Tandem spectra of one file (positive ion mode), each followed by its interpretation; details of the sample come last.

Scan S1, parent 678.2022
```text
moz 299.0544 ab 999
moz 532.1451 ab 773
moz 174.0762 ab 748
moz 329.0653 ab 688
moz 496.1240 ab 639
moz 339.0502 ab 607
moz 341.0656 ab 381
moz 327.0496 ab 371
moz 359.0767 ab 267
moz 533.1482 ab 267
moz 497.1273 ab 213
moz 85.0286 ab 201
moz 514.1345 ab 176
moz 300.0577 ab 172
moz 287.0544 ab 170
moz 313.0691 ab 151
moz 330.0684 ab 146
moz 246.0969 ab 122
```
Likely formula C31H35NO16 ([M+H]+, ion C31H36NO16+). Observed at 2.9 min.

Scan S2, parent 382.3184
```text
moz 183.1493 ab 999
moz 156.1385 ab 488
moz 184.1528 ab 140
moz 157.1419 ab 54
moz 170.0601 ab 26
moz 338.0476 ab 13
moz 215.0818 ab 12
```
The ion is C20H40N5O2+. This ion alone may not settle the call. Observed at 2.9 min.

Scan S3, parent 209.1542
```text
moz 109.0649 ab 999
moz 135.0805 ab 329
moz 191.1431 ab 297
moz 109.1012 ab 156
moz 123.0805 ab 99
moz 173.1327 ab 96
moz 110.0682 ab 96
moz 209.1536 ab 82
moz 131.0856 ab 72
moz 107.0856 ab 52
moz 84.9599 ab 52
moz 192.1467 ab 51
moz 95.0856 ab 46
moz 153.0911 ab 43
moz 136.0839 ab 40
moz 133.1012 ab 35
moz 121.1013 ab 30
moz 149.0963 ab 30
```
Likely formula C13H20O2 ([M+H]+, ion C13H21O2+). Observed at 3.2 min.

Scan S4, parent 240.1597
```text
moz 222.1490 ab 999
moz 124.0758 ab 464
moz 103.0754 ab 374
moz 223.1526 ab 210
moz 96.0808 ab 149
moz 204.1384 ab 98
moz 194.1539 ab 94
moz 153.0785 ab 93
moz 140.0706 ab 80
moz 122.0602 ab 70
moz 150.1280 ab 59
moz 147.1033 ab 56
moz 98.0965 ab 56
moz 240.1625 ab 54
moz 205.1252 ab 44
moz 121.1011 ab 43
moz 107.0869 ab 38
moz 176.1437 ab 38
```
The ion is C13H22NO3+. Observed at 3.0 min.

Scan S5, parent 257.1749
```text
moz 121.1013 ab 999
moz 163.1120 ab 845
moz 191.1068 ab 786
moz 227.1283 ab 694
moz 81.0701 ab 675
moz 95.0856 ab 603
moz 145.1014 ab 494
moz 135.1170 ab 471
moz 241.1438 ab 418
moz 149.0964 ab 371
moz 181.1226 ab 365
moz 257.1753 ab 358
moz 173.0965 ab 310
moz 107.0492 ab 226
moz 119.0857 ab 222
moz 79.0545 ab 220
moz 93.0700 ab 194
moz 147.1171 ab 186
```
Peaks explained: 227.1283 C12H19O4+, 191.1068 C12H15O2+, 163.1120 C11H15O+, 121.1013 C9H13+, 95.0856 C7H11+, 81.0701 C6H9+. The ion is C14H25O4+. Observed at 3.5 min.

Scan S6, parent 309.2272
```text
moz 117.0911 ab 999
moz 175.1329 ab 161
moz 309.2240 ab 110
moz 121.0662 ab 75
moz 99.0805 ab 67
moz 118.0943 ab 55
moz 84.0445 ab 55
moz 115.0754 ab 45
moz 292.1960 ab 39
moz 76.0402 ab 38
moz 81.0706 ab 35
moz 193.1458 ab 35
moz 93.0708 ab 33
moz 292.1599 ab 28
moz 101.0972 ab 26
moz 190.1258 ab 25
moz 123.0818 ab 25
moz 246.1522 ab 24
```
Likely formula C15H32O6 ([M+H]+, ion C15H33O6+). Class: Organooxygen compounds. Observed at 2.8 min.
Ranked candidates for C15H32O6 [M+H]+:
  OCCCOCCCOCCCOCCCOCCCO, p=0.09
  PPG (5), CC(O)COC(C)COC(C)COC(C)COC(C)CO, p=0.05
  not listed, p=0.86

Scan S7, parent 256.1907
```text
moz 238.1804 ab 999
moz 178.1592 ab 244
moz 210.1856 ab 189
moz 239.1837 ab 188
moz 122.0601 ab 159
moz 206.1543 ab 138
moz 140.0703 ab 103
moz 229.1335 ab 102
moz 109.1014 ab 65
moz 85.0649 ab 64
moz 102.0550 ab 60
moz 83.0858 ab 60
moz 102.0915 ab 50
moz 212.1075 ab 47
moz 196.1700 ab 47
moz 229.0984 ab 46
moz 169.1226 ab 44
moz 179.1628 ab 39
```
Likely formula C14H25NO3 ([M+H]+, ion C14H26NO3+). Observed at 3.8 min.

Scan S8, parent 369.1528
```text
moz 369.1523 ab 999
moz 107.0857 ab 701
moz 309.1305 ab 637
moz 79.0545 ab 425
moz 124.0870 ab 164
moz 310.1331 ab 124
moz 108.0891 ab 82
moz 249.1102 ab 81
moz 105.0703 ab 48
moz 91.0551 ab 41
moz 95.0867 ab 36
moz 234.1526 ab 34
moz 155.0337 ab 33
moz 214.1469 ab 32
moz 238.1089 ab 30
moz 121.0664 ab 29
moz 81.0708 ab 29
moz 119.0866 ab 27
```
Likely formula C16H26O8 ([M+Na]+, ion C16H26NaO8+). Class: Carboxylic acids and derivatives. Observed at 3.9 min.
Ranked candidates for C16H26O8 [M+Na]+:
  3,6,8-triacetyloxyoctyl acetate, CC(=O)OCCC(CCC(CCOC(C)=O)OC(C)=O)OC(C)=O, p=0.36
  [6-acetyloxy-2,5-bis(acetyloxymethyl)hexyl] acetate, CC(=O)OCC(CCC(COC(C)=O)COC(C)=O)COC(C)=O, p=0.07
  (3,5,6-triacetyloxy-2-methylheptyl) acetate, CC(=O)OCC(C)C(CC(OC(C)=O)C(C)OC(C)=O)OC(C)=O, p=0.06
  not listed, p=0.51

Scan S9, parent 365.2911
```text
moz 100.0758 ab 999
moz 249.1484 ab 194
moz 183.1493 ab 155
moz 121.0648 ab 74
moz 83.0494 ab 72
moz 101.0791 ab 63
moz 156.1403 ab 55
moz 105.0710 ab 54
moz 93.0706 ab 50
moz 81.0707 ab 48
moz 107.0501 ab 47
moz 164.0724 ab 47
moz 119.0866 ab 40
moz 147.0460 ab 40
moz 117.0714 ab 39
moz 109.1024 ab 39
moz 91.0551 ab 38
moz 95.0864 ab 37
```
The ion is C20H37N4O2+. This ion alone may not settle the call. Observed at 2.9 min.

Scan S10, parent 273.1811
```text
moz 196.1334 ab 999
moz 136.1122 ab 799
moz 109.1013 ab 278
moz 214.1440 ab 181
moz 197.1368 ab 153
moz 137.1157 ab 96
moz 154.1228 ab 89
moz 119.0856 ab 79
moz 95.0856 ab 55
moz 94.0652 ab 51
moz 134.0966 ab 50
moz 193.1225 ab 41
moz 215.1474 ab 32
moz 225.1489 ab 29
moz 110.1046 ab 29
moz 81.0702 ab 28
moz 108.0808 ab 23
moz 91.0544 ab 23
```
Likely formula C13H21NO4 ([M+NH4]+, ion C13H25N2O4+). Observed at 3.9 min.

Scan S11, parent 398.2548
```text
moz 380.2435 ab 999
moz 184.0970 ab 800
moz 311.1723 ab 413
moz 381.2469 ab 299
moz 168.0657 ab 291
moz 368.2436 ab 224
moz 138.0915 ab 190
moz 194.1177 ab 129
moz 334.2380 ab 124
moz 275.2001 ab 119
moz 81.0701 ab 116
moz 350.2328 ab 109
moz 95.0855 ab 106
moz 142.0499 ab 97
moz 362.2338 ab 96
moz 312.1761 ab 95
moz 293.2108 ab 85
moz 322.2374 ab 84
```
Ion formula probably C21H36NO6+. Observed at 3.7 min.

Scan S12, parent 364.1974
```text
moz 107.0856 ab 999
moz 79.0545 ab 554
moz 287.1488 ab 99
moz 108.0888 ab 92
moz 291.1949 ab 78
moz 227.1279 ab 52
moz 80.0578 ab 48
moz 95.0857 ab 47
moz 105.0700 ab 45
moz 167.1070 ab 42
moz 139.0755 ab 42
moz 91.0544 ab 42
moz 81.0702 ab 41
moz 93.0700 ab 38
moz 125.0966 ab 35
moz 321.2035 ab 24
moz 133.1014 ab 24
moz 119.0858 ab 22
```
Main product ions: 287.1488 C14H23O6+, 227.1279 C12H19O4+, 107.0856 C8H11+, 105.0700 C8H9+, 95.0857 C7H11+, 79.0545 C6H7+. Likely formula C16H26O8 ([M+NH4]+, ion C16H30NO8+). Class: Carboxylic acids and derivatives. Observed at 3.9 min.
Ranked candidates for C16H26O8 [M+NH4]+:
  3,6,8-triacetyloxyoctyl acetate, CC(=O)OCCC(CCC(CCOC(C)=O)OC(C)=O)OC(C)=O, p=0.20
  [6-acetyloxy-2,5-bis(acetyloxymethyl)hexyl] acetate, CC(=O)OCC(CCC(COC(C)=O)COC(C)=O)COC(C)=O, p=0.08
  2,7,8-triacetyloxyoctyl acetate, CC(=O)OCC(CCCCC(COC(C)=O)OC(C)=O)OC(C)=O, p=0.04
  (3,5,6-triacetyloxy-2-methylheptyl) acetate, CC(=O)OCC(C)C(CC(OC(C)=O)C(C)OC(C)=O)OC(C)=O, p=0.04
  not listed, p=0.64

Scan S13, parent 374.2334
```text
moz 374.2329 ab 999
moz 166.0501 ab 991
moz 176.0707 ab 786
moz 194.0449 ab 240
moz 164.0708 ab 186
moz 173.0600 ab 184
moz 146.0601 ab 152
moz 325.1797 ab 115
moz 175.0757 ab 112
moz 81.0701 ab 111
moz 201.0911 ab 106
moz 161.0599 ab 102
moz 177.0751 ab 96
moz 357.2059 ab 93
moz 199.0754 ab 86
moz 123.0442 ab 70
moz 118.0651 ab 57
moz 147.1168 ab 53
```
Ion formula probably C22H32NO4+. Observed at 3.7 min.

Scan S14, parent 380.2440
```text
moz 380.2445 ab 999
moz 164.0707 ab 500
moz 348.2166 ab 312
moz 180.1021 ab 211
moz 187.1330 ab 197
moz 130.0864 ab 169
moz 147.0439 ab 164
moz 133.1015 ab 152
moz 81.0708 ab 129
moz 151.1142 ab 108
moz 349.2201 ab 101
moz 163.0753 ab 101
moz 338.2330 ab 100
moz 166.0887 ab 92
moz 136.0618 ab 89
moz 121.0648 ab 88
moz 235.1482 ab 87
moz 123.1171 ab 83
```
Likely formula C21H33NO5 ([M+H]+, ion C21H34NO5+). Observed at 3.1 min.

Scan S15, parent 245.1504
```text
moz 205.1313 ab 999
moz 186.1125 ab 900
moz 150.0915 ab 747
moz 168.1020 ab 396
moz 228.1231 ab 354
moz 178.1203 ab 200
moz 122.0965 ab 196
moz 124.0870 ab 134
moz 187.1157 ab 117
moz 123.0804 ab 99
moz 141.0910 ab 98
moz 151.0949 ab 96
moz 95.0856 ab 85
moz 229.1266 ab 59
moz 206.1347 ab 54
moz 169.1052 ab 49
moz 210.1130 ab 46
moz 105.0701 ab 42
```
Fragments: 228.1231 C11H18NO4+, 186.1125 C9H16NO3+, 168.1020 C9H14NO2+, 150.0915 C9H12NO+, 123.0804 C8H11O+, 122.0965 C8H12N+. Likely formula C11H17NO4 ([M+NH4]+, ion C11H21N2O4+). Observed at 3.0 min.

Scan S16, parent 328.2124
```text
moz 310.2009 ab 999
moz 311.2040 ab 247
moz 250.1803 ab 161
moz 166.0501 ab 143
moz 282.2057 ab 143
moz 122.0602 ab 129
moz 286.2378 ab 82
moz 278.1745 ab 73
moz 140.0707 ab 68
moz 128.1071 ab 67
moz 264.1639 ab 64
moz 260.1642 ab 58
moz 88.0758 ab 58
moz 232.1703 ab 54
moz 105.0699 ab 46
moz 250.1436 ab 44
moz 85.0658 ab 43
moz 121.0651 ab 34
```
Assigned ions: 310.2009 C17H28NO4+, 282.2057 C16H28NO3+, 250.1803 C15H24NO2+, 166.0501 C8H8NO3+. The ion is C17H30NO5+. Observed at 3.3 min.

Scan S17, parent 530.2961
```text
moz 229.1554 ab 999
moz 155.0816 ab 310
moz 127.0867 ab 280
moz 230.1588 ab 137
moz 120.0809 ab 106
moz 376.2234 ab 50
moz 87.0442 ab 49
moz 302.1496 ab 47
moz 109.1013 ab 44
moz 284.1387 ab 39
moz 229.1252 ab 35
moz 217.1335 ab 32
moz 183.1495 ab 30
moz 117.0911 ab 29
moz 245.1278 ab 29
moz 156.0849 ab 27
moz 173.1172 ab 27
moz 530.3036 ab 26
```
Peaks explained: 229.1554 C11H21N2O3+, 155.0816 C7H11N2O2+, 127.0867 C6H11N2O+, 120.0809 C8H10N+. Likely formula C27H39N5O6 ([M+H]+, ion C27H40N5O6+). Class: Polypeptides. Observed at 2.8 min.
Ranked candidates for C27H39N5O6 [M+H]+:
  CCC(C)C(NC(=O)C1CCCN1C(=O)C(Cc1ccccc1)NC(=O)C1CCCN1C(=O)CN)C(=O)O, p=0.49
  CC(C)CC(NC(=O)C1CCCN1C(=O)C(Cc1ccccc1)NC(=O)C1CCCN1C(=O)CN)C(=O)O, p=0.21
  not listed, p=0.30

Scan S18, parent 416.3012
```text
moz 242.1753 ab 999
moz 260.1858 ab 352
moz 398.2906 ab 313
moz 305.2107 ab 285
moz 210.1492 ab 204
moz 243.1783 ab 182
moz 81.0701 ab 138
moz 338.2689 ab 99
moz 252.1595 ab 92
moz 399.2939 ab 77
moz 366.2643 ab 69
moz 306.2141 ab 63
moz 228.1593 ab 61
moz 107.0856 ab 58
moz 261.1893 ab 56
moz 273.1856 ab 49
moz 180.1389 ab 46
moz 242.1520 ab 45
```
Likely formula C22H41NO6 ([M+H]+, ion C22H42NO6+). Observed at 4.0 min.

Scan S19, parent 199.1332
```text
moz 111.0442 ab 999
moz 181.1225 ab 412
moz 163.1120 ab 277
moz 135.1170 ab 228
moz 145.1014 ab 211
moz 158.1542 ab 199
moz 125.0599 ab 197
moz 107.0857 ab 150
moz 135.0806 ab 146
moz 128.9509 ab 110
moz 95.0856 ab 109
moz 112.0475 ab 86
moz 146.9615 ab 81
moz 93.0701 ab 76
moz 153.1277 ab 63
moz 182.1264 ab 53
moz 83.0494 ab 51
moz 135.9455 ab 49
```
Fragment formulas: 181.1225 C11H17O2+, 163.1120 C11H15O+, 135.1170 C10H15+, 111.0442 C6H7O2+. The ion is C11H19O3+. Observed at 4.0 min.

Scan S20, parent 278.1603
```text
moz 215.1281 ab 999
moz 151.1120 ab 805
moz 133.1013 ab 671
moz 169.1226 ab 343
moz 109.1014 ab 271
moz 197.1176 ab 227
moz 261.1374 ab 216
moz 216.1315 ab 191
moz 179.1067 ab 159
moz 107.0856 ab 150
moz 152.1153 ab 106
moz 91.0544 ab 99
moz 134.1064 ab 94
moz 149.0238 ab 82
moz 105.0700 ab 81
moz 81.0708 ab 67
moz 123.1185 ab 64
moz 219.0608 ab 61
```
Assigned ions: 215.1281 C11H19O4+, 151.1120 C10H15O+, 133.1013 C10H13+. Likely formula C12H20O6 ([M+NH4]+, ion C12H24NO6+). Observed at 3.3 min.

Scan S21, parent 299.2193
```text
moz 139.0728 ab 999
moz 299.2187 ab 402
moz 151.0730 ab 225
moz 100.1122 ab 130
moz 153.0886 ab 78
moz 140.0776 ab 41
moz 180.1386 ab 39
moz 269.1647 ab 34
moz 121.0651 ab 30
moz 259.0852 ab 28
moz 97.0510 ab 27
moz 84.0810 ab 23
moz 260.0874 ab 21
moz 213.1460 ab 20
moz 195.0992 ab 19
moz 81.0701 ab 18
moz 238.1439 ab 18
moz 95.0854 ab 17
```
Likely formula C13H26N6O2 ([M+H]+, ion C13H27N6O2+). Class: Triazines. Observed at 3.5 min.
Ranked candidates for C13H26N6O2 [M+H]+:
  2-N,4-N-bis(butoxymethyl)-1,3,5-triazine-2,4,6-triamine, CCCCOCNc1nc(N)nc(NCOCCCC)n1, p=0.42
  2-N,2-N-bis(butoxymethyl)-1,3,5-triazine-2,4,6-triamine, CCCCOCN(COCCCC)c1nc(N)nc(N)n1, p=0.22
  not listed, p=0.36

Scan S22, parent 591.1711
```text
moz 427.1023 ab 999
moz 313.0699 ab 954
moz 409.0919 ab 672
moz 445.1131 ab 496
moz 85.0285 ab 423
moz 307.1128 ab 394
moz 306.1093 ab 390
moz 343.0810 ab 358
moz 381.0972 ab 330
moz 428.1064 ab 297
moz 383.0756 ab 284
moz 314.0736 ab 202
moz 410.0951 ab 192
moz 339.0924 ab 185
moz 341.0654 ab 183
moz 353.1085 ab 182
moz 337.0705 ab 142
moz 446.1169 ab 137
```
Likely formula C28H30O14 ([M+H]+, ion C28H31O14+). Class: Flavonoids. Observed at 3.0 min.

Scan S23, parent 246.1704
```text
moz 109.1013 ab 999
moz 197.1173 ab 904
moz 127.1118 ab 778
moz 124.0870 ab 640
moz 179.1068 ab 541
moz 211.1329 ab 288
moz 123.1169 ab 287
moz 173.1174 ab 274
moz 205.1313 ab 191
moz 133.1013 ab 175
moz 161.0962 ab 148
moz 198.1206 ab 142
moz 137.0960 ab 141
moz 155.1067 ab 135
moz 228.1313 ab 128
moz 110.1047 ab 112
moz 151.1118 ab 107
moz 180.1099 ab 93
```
Likely formula C12H20O4 ([M+NH4]+, ion C12H24NO4+). Class: Keto acids and derivatives. Observed at 3.3 min.

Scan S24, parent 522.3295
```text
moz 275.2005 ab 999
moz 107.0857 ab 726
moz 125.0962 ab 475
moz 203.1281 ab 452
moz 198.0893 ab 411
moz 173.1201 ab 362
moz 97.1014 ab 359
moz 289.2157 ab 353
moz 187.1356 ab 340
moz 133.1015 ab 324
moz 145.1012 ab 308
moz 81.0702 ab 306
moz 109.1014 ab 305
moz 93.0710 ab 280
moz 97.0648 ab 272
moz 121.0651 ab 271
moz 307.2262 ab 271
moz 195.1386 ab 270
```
The ion is C25H48NO10+. Observed at 3.8 min.

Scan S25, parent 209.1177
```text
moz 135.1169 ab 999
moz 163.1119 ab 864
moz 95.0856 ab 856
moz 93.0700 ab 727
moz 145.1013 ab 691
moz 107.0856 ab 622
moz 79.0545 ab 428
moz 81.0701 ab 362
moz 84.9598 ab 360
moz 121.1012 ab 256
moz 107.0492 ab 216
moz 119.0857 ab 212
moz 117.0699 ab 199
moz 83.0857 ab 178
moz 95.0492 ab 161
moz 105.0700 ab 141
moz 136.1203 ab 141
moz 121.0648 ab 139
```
The ion is C12H17O3+. Observed at 3.4 min.

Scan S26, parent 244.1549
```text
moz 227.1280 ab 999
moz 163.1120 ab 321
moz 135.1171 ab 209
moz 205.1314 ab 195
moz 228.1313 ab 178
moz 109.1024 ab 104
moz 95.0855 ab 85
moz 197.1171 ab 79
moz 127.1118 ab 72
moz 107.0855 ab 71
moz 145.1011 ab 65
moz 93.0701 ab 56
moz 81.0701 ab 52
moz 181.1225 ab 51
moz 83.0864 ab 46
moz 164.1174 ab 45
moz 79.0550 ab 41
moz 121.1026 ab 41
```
Assigned ions: 227.1280 C12H19O4+, 163.1120 C11H15O+, 135.1171 C10H15+. Likely formula C12H18O4 ([M+NH4]+, ion C12H22NO4+). Observed at 3.4 min.

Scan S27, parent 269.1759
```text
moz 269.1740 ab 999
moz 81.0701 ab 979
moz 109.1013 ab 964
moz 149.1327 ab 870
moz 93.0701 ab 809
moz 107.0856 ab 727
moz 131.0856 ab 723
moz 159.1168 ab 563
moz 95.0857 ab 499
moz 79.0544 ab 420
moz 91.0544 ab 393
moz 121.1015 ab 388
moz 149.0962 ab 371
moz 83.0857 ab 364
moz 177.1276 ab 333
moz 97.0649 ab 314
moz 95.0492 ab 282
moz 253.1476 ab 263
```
The ion is C15H25O4+. Observed at 3.5 min.

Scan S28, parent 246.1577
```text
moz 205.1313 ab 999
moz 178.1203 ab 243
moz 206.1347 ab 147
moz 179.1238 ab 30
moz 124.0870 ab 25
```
The ion is C12H21N3NaO+. This ion alone may not settle the call. Observed at 2.9 min.

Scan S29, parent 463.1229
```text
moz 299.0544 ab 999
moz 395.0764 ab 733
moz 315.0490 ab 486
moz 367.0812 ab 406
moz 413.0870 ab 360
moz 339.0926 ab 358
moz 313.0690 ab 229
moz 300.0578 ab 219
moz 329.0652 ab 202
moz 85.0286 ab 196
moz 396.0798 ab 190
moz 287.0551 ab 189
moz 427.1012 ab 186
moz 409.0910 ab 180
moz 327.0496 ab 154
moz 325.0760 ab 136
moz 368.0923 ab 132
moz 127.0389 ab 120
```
The ion is C22H23O11+. Observed at 3.0 min.

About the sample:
Species: Zea mays
Mass spectrometer: Q-Exactive
Preparation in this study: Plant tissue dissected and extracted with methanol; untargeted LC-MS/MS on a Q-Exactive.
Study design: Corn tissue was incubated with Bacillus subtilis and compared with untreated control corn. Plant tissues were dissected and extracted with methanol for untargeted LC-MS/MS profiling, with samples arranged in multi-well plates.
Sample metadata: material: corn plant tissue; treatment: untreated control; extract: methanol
Dataset: Corn-Bacillus Interaction V
